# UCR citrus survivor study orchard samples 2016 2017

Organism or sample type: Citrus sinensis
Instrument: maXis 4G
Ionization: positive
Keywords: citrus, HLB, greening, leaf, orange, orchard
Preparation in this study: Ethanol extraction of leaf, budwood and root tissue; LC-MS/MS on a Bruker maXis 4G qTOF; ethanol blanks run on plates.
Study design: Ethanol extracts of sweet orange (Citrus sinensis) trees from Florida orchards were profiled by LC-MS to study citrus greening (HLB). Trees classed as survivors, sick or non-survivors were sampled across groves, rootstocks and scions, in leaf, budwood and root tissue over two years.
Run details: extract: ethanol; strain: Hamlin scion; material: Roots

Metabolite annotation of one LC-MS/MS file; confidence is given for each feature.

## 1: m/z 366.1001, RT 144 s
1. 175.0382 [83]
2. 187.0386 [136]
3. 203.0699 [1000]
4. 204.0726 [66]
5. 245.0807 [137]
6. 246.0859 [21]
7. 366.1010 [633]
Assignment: The ion is C17H20NO6S+. Class: Coumarins and derivatives. Confidence 0.98.
Peak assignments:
- 175.0382 C10H7O3+
- 187.0386 C11H7O3+
- 203.0699 C12H11O3+
- 245.0807 C14H13O4+
- 366.1010 C17H20NO6S+ (precursor)

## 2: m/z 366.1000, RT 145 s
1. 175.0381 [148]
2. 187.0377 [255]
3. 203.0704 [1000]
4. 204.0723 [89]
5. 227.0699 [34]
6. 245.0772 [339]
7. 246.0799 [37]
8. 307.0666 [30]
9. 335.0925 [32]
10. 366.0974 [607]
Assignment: The ion is C17H20NO6S+. Class: Coumarins and derivatives. Confidence 0.98.
Peak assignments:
- 175.0381 C10H7O3+
- 187.0377 C11H7O3+
- 203.0704 C12H11O3+
- 366.0974 C17H20NO6S+ (precursor)

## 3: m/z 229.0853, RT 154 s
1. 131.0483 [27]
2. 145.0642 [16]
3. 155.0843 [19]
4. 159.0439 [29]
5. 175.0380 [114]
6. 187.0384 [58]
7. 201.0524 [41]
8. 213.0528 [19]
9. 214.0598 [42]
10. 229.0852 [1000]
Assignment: Likely formula C14H12O3 ([M+H]+, ion C14H13O3+). Confidence 0.93.
Possible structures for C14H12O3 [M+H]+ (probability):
- Seselin, CC1(C)C=Cc2c(ccc3ccc(=O)oc23)O1 19%
- Xanthyletin, CC1(C)C=Cc2cc3ccc(=O)oc3cc2O1 11%
- other 70%
Peak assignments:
- 131.0483 C9H7O+
- 145.0642 C10H9O+
- 155.0843 C12H11+
- 159.0439 C10H7O2+
- 175.0380 C10H7O3+
- 187.0384 C11H7O3+
- 213.0528 C13H9O3+
- 229.0852 C14H13O3+ (precursor)

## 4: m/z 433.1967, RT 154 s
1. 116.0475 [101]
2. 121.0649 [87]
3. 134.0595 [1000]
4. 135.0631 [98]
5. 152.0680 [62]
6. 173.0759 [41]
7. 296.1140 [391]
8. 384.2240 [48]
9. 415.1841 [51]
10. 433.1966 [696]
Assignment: Likely formula C22H28N2O7 ([M+H]+, ion C22H29N2O7+). Class: Benzene and substituted derivatives. Confidence 0.93.
Possible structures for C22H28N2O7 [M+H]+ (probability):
- CNc1ccccc1C(=O)OCC1OC(Oc2ccc(CCN)cc2)C(O)C(O)C1O (in silico) 19%
- other 81%
Peak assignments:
- 121.0649 C8H9O+
- 134.0595 C8H8NO+
- 296.1140 C14H18NO6+
- 415.1841 C22H27N2O6+
- 433.1966 C22H29N2O7+ (precursor)

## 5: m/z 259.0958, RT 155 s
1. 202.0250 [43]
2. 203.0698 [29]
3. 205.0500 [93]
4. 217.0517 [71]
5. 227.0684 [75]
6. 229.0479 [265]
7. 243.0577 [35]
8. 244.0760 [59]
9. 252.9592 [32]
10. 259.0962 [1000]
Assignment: The ion is C15H15O4+. Confidence 0.95.
Peak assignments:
- 203.0698 C12H11O3+
- 205.0500 C11H9O4+
- 227.0684 C14H11O3+
- 229.0479 C13H9O4+
- 259.0962 C15H15O4+ (precursor)

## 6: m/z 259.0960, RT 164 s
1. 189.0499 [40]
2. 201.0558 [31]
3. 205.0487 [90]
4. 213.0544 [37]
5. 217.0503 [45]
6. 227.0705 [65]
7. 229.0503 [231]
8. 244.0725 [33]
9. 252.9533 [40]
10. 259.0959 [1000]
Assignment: The ion is C15H15O4+. Confidence 1.00.
Peak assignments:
- 201.0558 C12H9O3+
- 205.0487 C11H9O4+
- 213.0544 C13H9O3+
- 217.0503 C12H9O4+
- 227.0705 C14H11O3+
- 229.0503 C13H9O4+
- 259.0959 C15H15O4+ (precursor)

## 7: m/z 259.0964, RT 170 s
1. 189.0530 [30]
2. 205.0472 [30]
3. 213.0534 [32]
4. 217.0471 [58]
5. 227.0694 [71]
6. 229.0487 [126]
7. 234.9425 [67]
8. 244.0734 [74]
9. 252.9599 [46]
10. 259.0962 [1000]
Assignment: The ion is C15H15O4+. Class: Coumarins and derivatives. Possibly formed in the source. Confidence 1.00.
Peak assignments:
- 189.0530 C11H9O3+
- 213.0534 C13H9O3+
- 227.0694 C14H11O3+
- 229.0487 C13H9O4+
- 259.0962 C15H15O4+ (precursor)

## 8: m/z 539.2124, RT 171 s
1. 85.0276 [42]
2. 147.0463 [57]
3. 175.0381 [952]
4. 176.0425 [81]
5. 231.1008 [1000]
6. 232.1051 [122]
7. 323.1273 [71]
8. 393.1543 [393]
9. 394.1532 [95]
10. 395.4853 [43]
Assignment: Likely formula C26H34O12 ([M+H]+, ion C26H35O12+). Class: Coumarins and derivatives. Confidence 0.94.
Possible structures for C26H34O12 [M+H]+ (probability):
- CC(C)=CCc1c(OC2OC(COC3OC(C)C(O)C(O)C3O)C(O)C(O)C2O)ccc2ccc(=O)oc12 (in silico) 18%
- other 82%
Peak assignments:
- 85.0276 C4H5O2+
- 175.0381 C10H7O3+
- 231.1008 C14H15O3+
- 393.1543 C20H25O8+

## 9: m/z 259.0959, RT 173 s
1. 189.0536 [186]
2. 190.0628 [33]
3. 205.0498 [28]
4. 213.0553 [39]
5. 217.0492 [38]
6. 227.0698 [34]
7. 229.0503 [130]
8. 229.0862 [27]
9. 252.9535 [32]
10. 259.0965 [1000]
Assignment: The ion is C15H15O4+. Possibly formed in the source. Confidence 0.99.
Peak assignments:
- 189.0536 C11H9O3+
- 205.0498 C11H9O4+
- 213.0553 C13H9O3+
- 217.0492 C12H9O4+
- 227.0698 C14H11O3+
- 229.0503 C13H9O4+
- 229.0862 C14H13O3+
- 259.0965 C15H15O4+ (precursor)

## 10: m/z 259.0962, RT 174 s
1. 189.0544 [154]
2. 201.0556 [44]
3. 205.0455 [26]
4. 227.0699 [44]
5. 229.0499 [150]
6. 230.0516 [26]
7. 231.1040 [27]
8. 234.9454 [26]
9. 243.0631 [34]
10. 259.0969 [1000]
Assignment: The ion is C15H15O4+. Possibly formed in the source. Confidence 1.00.
Peak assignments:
- 189.0544 C11H9O3+
- 201.0556 C12H9O3+
- 227.0699 C14H11O3+
- 229.0499 C13H9O4+
- 243.0631 C14H11O4+
- 259.0969 C15H15O4+ (precursor)

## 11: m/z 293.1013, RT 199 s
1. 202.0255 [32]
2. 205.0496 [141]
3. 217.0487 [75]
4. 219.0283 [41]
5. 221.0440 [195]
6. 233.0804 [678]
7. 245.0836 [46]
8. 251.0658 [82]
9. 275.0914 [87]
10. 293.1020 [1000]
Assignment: Likely formula C15H16O6 ([M+H]+, ion C15H17O6+). Class: Coumarins and derivatives. Confidence 0.97.
Possible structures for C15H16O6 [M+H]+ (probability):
- Grandmarin, COc1cc2c(c3oc(=O)ccc13)C(O)C(O)C(C)(C)O2 32%
- other 68%
Peak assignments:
- 205.0496 C11H9O4+
- 217.0487 C12H9O4+
- 219.0283 C11H7O5+
- 221.0440 C11H9O5+
- 233.0804 C13H13O4+
- 275.0914 C15H15O5+
- 293.1020 C15H17O6+ (precursor)

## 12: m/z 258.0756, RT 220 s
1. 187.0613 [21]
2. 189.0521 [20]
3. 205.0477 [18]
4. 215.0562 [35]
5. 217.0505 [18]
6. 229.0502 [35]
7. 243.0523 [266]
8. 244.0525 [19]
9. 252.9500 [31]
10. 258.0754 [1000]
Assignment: Likely formula C14H11NO4 ([M+H]+, ion C14H12NO4+). Confidence 0.86.
Peak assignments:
- 205.0477 C11H9O4+
- 217.0505 C12H9O4+
- 229.0502 C13H9O4+
- 258.0754 C14H12NO4+ (precursor)

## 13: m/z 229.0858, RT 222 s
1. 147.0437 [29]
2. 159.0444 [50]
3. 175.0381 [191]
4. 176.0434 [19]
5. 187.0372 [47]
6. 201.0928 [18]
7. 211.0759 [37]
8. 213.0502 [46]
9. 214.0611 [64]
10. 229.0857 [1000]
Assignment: Likely formula C14H12O3 ([M+H]+, ion C14H13O3+). Confidence 0.93.
Possible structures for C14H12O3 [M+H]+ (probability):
- Seselin, CC1(C)C=Cc2c(ccc3ccc(=O)oc23)O1 19%
- Xanthyletin, CC1(C)C=Cc2cc3ccc(=O)oc3cc2O1 11%
- other 70%
Peak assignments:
- 147.0437 C9H7O2+
- 159.0444 C10H7O2+
- 175.0381 C10H7O3+
- 187.0372 C11H7O3+
- 211.0759 C14H11O2+
- 229.0857 C14H13O3+ (precursor)

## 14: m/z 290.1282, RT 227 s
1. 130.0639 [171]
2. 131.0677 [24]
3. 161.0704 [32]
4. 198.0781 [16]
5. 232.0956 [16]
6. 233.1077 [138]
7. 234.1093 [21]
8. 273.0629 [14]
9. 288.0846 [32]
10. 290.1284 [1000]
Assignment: Likely formula C18H15N3O ([M+H]+, ion C18H16N3O+). Confidence 0.90.
Peak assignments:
- 130.0639 C9H8N+
- 161.0704 C9H9N2O+
- 233.1077 C16H13N2+
- 290.1284 C18H16N3O+ (precursor)

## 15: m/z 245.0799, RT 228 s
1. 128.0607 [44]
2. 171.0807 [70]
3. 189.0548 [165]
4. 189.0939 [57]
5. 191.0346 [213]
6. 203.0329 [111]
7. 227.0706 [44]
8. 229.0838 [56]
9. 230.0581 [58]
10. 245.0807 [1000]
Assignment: The ion is C14H13O4+. Confidence 0.99.
Peak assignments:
- 171.0807 C12H11O+
- 189.0548 C11H9O3+
- 191.0346 C10H7O4+
- 203.0329 C11H7O4+
- 227.0706 C14H11O3+
- 245.0807 C14H13O4+ (precursor)

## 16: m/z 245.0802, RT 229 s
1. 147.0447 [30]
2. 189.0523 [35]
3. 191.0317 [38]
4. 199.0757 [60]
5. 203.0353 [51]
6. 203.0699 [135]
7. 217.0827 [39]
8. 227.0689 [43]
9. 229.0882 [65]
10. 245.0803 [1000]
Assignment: The ion is C14H13O4+. Confidence 1.00.
Peak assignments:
- 147.0447 C9H7O2+
- 199.0757 C13H11O2+
- 203.0353 C11H7O4+
- 203.0699 C12H11O3+
- 227.0689 C14H11O3+
- 245.0803 C14H13O4+ (precursor)

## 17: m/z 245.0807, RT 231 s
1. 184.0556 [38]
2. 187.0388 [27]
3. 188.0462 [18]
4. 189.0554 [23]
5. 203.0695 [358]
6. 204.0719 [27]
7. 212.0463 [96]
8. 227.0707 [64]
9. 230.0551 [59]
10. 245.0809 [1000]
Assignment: The ion is C14H13O4+. Confidence 1.00.
Peak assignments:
- 187.0388 C11H7O3+
- 189.0554 C11H9O3+
- 203.0695 C12H11O3+
- 227.0707 C14H11O3+
- 245.0809 C14H13O4+ (precursor)

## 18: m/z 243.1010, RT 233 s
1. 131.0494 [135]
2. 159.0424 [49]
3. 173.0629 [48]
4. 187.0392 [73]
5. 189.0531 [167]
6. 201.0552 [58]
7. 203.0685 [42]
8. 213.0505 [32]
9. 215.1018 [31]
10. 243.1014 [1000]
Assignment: The ion is C15H15O3+. Class: Coumarins and derivatives. Confidence 1.00.
Peak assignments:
- 131.0494 C9H7O+
- 159.0424 C10H7O2+
- 187.0392 C11H7O3+
- 189.0531 C11H9O3+
- 201.0552 C12H9O3+
- 203.0685 C12H11O3+
- 243.1014 C15H15O3+ (precursor)

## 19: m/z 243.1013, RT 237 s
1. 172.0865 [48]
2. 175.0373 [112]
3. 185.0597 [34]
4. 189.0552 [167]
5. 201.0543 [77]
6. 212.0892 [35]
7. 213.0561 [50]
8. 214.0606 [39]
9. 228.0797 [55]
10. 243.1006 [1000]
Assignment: The ion is C15H15O3+. Confidence 1.00.
Peak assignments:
- 175.0373 C10H7O3+
- 185.0597 C12H9O2+
- 189.0552 C11H9O3+
- 201.0543 C12H9O3+
- 213.0561 C13H9O3+
- 243.1006 C15H15O3+ (precursor)

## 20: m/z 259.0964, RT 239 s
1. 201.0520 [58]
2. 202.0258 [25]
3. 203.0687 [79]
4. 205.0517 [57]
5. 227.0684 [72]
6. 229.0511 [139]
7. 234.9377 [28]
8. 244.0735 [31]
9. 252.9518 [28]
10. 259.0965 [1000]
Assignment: The ion is C15H15O4+. Class: Coumarins and derivatives. Confidence 0.99.
Possible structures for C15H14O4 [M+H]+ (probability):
- 5-Methoxyseselin, COc1cc2c(c3oc(=O)ccc13)C=CC(C)(C)O2 9%
- Alloxanthoxyletin, COc1cc2oc(=O)ccc2c2c1C=CC(C)(C)O2 7%
- 4-methoxy-8,8-dimethylpyrano[2,3-f]chromen-2-one, COc1cc(=O)oc2c3c(ccc12)OC(C)(C)C=C3 6%
- Xanthoxyletin, COc1c2c(cc3oc(=O)ccc13)OC(C)(C)C=C2 4%
- other 74%
Peak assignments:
- 203.0687 C12H11O3+
- 227.0684 C14H11O3+
- 229.0511 C13H9O4+
- 259.0965 C15H15O4+ (precursor)

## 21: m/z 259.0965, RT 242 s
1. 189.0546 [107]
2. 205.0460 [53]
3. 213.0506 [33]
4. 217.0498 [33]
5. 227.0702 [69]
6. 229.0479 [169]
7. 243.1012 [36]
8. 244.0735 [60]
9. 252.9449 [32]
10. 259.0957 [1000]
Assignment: The ion is C15H15O4+. Confidence 0.99.
Possible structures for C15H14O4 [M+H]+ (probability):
- 5-Methoxyseselin, COc1cc2c(c3oc(=O)ccc13)C=CC(C)(C)O2 12%
- Alloxanthoxyletin, COc1cc2oc(=O)ccc2c2c1C=CC(C)(C)O2 7%
- other 81%
Peak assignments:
- 189.0546 C11H9O3+
- 217.0498 C12H9O4+
- 227.0702 C14H11O3+
- 229.0479 C13H9O4+
- 259.0957 C15H15O4+ (precursor)

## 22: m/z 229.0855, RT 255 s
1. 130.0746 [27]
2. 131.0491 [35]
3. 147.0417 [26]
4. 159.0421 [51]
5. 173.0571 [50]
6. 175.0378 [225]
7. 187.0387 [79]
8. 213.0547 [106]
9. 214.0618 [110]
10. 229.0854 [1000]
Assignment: Likely formula C14H12O3 ([M+H]+, ion C14H13O3+). Confidence 0.94.
Possible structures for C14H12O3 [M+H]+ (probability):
- Seselin, CC1(C)C=Cc2c(ccc3ccc(=O)oc23)O1 19%
- Xanthyletin, CC1(C)C=Cc2cc3ccc(=O)oc3cc2O1 11%
- other 70%
Peak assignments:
- 131.0491 C9H7O+
- 175.0378 C10H7O3+
- 187.0387 C11H7O3+
- 213.0547 C13H9O3+
- 229.0854 C14H13O3+ (precursor)

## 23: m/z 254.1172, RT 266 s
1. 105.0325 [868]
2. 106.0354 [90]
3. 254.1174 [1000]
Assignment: The ion is C16H16NO2+. Confidence 0.98.
Peak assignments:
- 105.0325 C7H5O+
- 254.1174 C16H16NO2+ (precursor)

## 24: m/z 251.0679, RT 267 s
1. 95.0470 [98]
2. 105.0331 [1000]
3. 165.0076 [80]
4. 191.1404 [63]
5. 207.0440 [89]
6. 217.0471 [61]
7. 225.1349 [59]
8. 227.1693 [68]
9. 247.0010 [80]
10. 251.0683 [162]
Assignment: The ion is C14H12NaO3+. This ion alone may not settle the call. Confidence 0.97.
Peak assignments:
- 105.0331 C7H5O+
- 251.0683 C14H12NaO3+ (precursor)

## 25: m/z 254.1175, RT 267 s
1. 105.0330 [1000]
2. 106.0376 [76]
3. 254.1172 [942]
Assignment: The ion is C16H16NO2+. Confidence 0.98.
Peak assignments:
- 105.0330 C7H5O+
- 254.1172 C16H16NO2+ (precursor)

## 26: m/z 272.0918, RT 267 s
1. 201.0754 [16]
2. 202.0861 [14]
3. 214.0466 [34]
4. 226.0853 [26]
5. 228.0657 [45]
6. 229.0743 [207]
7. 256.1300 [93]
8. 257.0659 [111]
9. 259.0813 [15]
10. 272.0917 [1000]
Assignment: Likely formula C15H13NO4 ([M+H]+, ion C15H14NO4+). Confidence 0.94.
Possible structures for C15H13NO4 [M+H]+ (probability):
- Pummeline, COc1cc(O)c2c(=O)c3ccc(O)cc3n(C)c2c1 6%
- 1-hydroxy-3,7-dimethoxy-10H-acridin-9-one, COc1cc(O)c2c(=O)c3cc(OC)ccc3[nH]c2c1 4%
- other 90%
Peak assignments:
- 202.0861 C12H12NO2+
- 226.0853 C14H12NO2+
- 228.0657 C13H10NO3+
- 272.0917 C15H14NO4+ (precursor)

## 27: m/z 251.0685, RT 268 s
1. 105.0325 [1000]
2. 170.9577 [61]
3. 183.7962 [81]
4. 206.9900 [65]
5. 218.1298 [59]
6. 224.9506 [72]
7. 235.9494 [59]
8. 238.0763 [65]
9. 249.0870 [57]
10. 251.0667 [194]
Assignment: The ion is C14H12NaO3+. This ion alone may not settle the call. Confidence 0.97.
Peak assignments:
- 105.0325 C7H5O+
- 251.0667 C14H12NaO3+ (precursor)

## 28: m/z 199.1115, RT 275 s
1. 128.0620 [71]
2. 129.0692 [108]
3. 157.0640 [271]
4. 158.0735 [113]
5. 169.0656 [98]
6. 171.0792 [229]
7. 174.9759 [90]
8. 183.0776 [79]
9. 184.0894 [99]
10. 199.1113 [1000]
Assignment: The ion is C14H15O+. Confidence 1.00.
Peak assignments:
- 129.0692 C10H9+
- 157.0640 C11H9O+
- 169.0656 C12H9O+
- 171.0792 C12H11O+

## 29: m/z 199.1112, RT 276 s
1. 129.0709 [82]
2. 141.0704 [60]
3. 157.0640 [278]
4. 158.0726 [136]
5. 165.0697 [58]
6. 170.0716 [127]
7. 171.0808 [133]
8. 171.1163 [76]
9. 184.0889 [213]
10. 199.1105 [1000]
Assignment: The ion is C14H15O+. Confidence 1.00.
Peak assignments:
- 129.0709 C10H9+
- 141.0704 C11H9+
- 157.0640 C11H9O+
- 165.0697 C13H9+
- 171.0808 C12H11O+
- 171.1163 C13H15+
- 199.1105 C14H15O+ (precursor)

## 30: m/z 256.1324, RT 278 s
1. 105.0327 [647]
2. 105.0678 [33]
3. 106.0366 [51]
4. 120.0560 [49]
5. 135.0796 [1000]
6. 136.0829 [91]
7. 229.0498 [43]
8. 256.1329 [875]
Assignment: The ion is C16H18NO2+. Class: Benzene and substituted derivatives. Confidence 1.00.
Peak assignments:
- 105.0327 C7H5O+
- 135.0796 C9H11O+
- 256.1329 C16H18NO2+ (precursor)

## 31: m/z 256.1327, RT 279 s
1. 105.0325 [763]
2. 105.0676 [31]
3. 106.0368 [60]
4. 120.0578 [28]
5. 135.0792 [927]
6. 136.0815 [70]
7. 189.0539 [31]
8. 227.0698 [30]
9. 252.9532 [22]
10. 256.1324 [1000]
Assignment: The ion is C16H18NO2+. Class: Benzene and substituted derivatives. Confidence 1.00.
Peak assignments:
- 105.0325 C7H5O+
- 135.0792 C9H11O+
- 256.1324 C16H18NO2+ (precursor)

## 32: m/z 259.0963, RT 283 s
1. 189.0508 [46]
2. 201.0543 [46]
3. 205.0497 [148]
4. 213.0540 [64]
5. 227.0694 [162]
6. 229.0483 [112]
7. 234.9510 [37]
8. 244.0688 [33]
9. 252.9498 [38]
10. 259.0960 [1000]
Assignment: The ion is C15H15O4+. Confidence 0.99.
Possible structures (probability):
- 4-methoxy-8,8-dimethylpyrano[2,3-f]chromen-2-one, COc1cc(=O)oc2c3c(ccc12)OC(C)(C)C=C3 as [M+H]+ 6%
- Alloxanthoxyletin, COc1cc2oc(=O)ccc2c2c1C=CC(C)(C)O2 as [M+H]+ 4%
- COc1cc2ccc(=O)oc2c2c1OC(C)(C)C(O)C2 as [M+H-H2O]+ 4%
- other 86%
Peak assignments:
- 201.0543 C12H9O3+
- 205.0497 C11H9O4+
- 213.0540 C13H9O3+
- 227.0694 C14H11O3+
- 229.0483 C13H9O4+
- 259.0960 C15H15O4+ (precursor)

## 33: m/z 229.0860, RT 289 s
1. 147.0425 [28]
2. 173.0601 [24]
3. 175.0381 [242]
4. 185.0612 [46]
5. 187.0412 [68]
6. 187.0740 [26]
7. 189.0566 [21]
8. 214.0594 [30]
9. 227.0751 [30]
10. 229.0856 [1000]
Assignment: The ion is C14H13O3+. Class: Coumarins and derivatives. Confidence 1.00.
Possible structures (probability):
- angenomalin, C=C(C)C1Cc2c(ccc3ccc(=O)oc23)O1 as [M+H]+ 14%
- 2-prop-1-en-2-yl-2,3-dihydrofuro[2,3-g]chromen-6-one, C=C(C)C1Cc2cc3oc(=O)ccc3cc2O1 as [M+H]+ 5%
- Marmesin, CC(C)(O)C1Cc2cc3ccc(=O)oc3cc2O1 as [M+H-H2O]+ 4%
- other 77%
Peak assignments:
- 147.0425 C9H7O2+
- 173.0601 C11H9O2+
- 175.0381 C10H7O3+
- 187.0740 C12H11O2+
- 229.0856 C14H13O3+ (precursor)

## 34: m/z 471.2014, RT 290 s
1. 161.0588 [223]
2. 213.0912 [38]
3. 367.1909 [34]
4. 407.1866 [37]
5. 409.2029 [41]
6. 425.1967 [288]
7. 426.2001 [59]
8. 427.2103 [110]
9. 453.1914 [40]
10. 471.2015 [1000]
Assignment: [M+H]+ of C26H30O8. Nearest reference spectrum Limonin, C1C(=O)OCC23C1OC(C)(C)C2CC(=O)C1(C)C3CCC2(C)C(c3ccoc3)OC(=O)C3OC321; the fit is partial, so an isomer is as likely. Belongs to Lipids and lipid-like molecules / Prenol lipids.
Peak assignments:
- 161.0588 C10H9O2+
- 213.0912 C14H13O2+
- 367.1909 C23H27O4+
- 407.1866 C25H27O5+
- 409.2029 C25H29O5+
- 425.1967 C25H29O6+
- 427.2103 C25H31O6+
- 453.1914 C26H29O7+
- 471.2015 C26H31O8+ (precursor)

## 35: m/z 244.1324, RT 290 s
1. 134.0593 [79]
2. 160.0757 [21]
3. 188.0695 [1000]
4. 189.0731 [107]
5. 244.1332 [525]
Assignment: Likely formula C15H17NO2 ([M+H]+, ion C15H18NO2+). Class: Quinolines and derivatives. Confidence 0.99.
Possible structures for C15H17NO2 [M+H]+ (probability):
- Cn1c(=O)c2c(c3ccccc31)OC(C)(C)CC2 20%
- other 80%
Peak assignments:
- 134.0593 C8H8NO+
- 188.0695 C11H10NO2+
- 244.1332 C15H18NO2+ (precursor)

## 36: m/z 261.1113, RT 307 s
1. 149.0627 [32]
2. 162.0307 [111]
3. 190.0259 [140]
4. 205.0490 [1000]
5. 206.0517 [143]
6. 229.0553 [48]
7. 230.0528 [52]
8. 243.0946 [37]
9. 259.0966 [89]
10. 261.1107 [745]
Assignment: Likely formula C15H16O4 ([M+H]+, ion C15H17O4+). Confidence 0.97.
Peak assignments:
- 205.0490 C11H9O4+
- 261.1107 C15H17O4+ (precursor)

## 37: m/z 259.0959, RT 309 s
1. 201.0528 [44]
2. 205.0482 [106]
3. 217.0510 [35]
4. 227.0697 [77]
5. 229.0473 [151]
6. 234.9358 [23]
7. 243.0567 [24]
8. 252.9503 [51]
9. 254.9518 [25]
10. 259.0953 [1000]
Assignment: The ion is C15H15O4+. Confidence 0.99.
Peak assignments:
- 201.0528 C12H9O3+
- 205.0482 C11H9O4+
- 217.0510 C12H9O4+
- 227.0697 C14H11O3+
- 229.0473 C13H9O4+
- 259.0953 C15H15O4+ (precursor)

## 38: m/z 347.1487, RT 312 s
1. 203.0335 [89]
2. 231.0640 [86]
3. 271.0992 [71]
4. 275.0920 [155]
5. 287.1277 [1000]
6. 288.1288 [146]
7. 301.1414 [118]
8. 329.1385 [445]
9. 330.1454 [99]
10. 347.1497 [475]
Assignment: Likely formula C19H22O6 ([M+H]+, ion C19H23O6+). Class: Coumarins and derivatives. Confidence 0.97.
Peak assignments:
- 203.0335 C11H7O4+
- 231.0640 C13H11O4+
- 275.0920 C15H15O5+
- 287.1277 C17H19O4+
- 301.1414 C18H21O4+
- 329.1385 C19H21O5+
- 347.1497 C19H23O6+ (precursor)
